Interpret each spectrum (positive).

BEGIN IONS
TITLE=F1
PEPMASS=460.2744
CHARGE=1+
103.039 100 C4H7O3+
99.044 85 C5H7O2+
89.060 20 C4H9O2+
133.086 13 C6H13O3+
147.065 11 C6H11O4+
87.045 11 C4H7O2+
195.123 11 C8H19O5+
103.076 10 C5H11O2+
249.133 9 C11H21O6+
117.055 8 C5H9O3+
161.081 7 C7H13O4+
235.117 6 C10H19O6+
131.070 5 C6H11O3+
191.091 5 C8H15O5+
END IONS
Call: C19H42NO11+; most likely C19H38O11 as [M+NH4]+. No structure assigned. Class: Carboxylic acids and derivatives. (p = 0.92). Retention time: 4.0 min.
Structure candidates for C19H38O11 [M+NH4]+, most likely first: O=C(O)CCOCCOCCOCCOCCOCCOCCOCCOCCO, p=9%; COC(=O)COCCOCCOCCOCCOCCOCCOCCOCCO, p=4%; not listed, p=87%

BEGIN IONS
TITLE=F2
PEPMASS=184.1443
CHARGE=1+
184.146 100 precursor
114.128 64 C7H16N+ loss of C2H2N2O
124.076 28 C7H10NO+ loss of C2H8N2
138.091 18 C8H12NO+ loss of CH6N2
166.123 16
100.113 14 C6H14N+ loss of C3H4N2O
156.150 12 C8H18N3+ loss of CO
156.102 6
141.074 4
83.086 4 C6H11+ loss of C3H7N3O
166.085 4
96.081 3 C6H10N+ loss of C3H8N2O
110.097 3 C7H12N+ loss of C2H6N2O
110.061 2
END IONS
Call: C9H18N3O+; most likely C9H17N3O as [M+H]+. No structure assigned. (p = 0.90). Retention time: 4.1 min.
Structure candidates for C9H17N3O [M+H]+, most likely first: 2-amino-4-hexyl-1,4-dihydroimidazol-5-one, CCCCCCC1N=C(N)NC1=O, p=14%; CCCCCC1C(=O)N=C(N)N1C (in silico), p=9%; not listed, p=77%

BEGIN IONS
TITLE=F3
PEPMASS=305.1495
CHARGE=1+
305.150 100 precursor
287.139 62 C16H19N2O3+ loss of H2O
153.055 11 C8H9O3+ loss of C8H12N2O
125.060 9 C7H9O2+ loss of C9H12N2O2
113.060 9 C6H9O2+ loss of C10H12N2O2
211.096 8 C11H15O4+ loss of C5H6N2
169.086 5 C9H13O3+ loss of C7H8N2O
259.144 5 C15H19N2O2+ loss of CH2O2
229.107 4
269.139 3
287.103 3
81.071 3 C6H9+
107.050 2
111.044 2
END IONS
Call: Ion formula C16H21N2O4+; adduct and structure open. (p = 0.91). Retention time: 4.1 min.

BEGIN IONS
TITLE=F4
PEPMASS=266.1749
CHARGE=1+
119.086 100 C9H11+ loss of C6H13NO3
130.050 52 C5H8NO3+ loss of C10H16
266.175 33 precursor
91.055 26 C7H7+ loss of C8H17NO3
84.045 20 C4H6NO+ loss of C11H18O2
148.060 18
102.055 10 C4H8NO2+ loss of C11H16O
134.071 9
248.092 9
248.129 9
146.081 8 C6H12NO3+ loss of C9H12
220.097 7
213.112 6
99.044 4 C5H7O2+ loss of C10H17NO
END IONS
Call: Ion formula C15H24NO3+; adduct and structure open. (p = 0.99). Retention time: 4.1 min.

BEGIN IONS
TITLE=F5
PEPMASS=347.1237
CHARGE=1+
347.124 100 precursor
287.103 31 C15H15N2O4+ loss of C2H4O2
301.118 29 C16H17N2O4+ loss of CH2O2
241.098 25 C14H13N2O2+ loss of C3H6O4
226.086 21 C14H12NO2+ loss of C3H7NO4
268.097 14 C16H14NO3+ loss of CH5NO3
182.081 14 C9H12NO3+ loss of C8H7NO3
269.093 14 C15H13N2O3+ loss of C2H6O3
166.050 12 C8H8NO3+ loss of C9H11NO3
138.055 11 C7H8NO2+
311.101 11
319.129 11 C16H19N2O5+ loss of CO
329.112 10
283.108 10 C16H15N2O3+ loss of CH2O2 + H2O
END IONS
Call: C17H19N2O6+; most likely C17H18N2O6 as [M+H]+. No structure assigned. (p = 0.80). Retention time: 4.1 min.

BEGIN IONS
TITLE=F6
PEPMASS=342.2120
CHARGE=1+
87.045 100 C4H7O2+
103.039 56 C4H7O3+
89.060 23 C4H9O2+
307.117 20
133.086 15 C6H13O3+
261.112 13
325.128 13
289.107 12
117.055 10 C5H9O3+
279.122 9
187.109 8
243.101 7
163.097 7 C7H15O4+ loss of C7H17NO4
325.189 7
END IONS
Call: C14H32NO8+; most likely C14H28O8 as [M+NH4]+. No structure assigned. (p = 0.95). Retention time: 4.1 min.

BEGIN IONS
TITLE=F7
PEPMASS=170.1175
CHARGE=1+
97.102 100 C7H13+ loss of C2H3NO2
107.086 94 C8H11+ loss of CH5NO2
125.096 92 C8H13O+ loss of CH3NO
170.117 74 precursor
83.086 56 C6H11+ loss of C3H5NO2
124.112 51 C8H14N+ loss of CH2O2
79.055 46 C6H7+ loss of C3H9NO2
135.080 40 C9H11O+ loss of H2O + NH3
142.123 30 C8H16NO+ loss of CO
93.070 19 C7H9+ loss of C2H7NO2
153.091 17 C9H13O2+ loss of NH3
152.107 16 C9H14NO+ loss of H2O
81.070 16 C6H9+ loss of C3H7NO2
109.101 15 C8H13+ loss of CH3NO2
END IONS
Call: Ion formula C9H16NO2+; adduct and structure open. (p = 1.00). Retention time: 4.0 min.
Structure candidates for C9H17NO3 [M+H-H2O]+, most likely first: 9-amino-9-oxononanoic acid, NC(=O)CCCCCCCC(=O)O, p=10%; not listed, p=90%

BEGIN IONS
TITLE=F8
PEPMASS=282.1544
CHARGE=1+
131.070 100 C6H11O3+ loss of C5H13NO4
117.055 63 C5H9O3+ loss of C6H15NO4
135.065 61 C5H11O4+ loss of C6H13NO3
77.024 24 C2H5O3+
103.076 17 C5H11O2+ loss of C6H13NO5
193.107 11 C8H17O5+ loss of C3H7NO2
264.123 7
265.128 5 C11H21O7+ loss of NH3
175.096 4 C8H15O4+ loss of C3H9NO3
189.112 4 C9H17O4+ loss of C2H7NO3
101.060 4
236.128 4
89.060 3
218.117 3
END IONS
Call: C11H24NO7+; most likely C11H20O7 as [M+NH4]+. No structure assigned. (p = 0.93). Retention time: 4.1 min.

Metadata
Source given for the study: environmental samples
Instrument: Q Exactive
Preparation in this study: Seawater (400 mL) solid phase extraction on PPL cartridges, eluted with 100% methanol; reverse phase C18 LC-MS/MS on Q Exactive.
Run details: material: seawater dissolved organic matter; extract: solid phase extraction (PPL), methanol elution; depth (m): 11; method: C18 reverse phase, Q Exactive; setting: nearshore
Project: DOM samples from Aruba 2019
